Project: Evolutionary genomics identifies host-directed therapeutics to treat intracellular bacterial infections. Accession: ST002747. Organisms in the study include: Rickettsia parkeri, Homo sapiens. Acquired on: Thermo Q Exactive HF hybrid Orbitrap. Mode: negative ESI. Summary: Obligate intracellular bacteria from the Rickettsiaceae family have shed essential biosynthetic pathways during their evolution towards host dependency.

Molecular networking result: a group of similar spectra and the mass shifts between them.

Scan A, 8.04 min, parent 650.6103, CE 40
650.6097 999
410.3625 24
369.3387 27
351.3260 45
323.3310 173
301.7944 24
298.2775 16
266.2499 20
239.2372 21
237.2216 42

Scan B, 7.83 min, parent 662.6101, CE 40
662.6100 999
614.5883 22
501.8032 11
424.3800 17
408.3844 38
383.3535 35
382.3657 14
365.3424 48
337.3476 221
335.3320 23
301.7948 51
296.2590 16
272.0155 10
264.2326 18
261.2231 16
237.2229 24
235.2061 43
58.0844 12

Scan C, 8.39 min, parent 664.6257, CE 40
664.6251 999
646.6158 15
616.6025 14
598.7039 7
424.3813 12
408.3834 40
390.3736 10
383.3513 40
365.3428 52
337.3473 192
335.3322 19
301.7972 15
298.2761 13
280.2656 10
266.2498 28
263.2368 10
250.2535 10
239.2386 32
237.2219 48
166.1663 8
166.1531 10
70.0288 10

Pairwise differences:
B to C: +2.0156, +H2
A to C: +14.0154, +CH2

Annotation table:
C: Ion C42H82NO4-, likely [M-H]- of C42H83NO4; structure open.
B: The ion is C42H80NO4-.
A: The ion is C41H80NO4-. (p = 1.00)
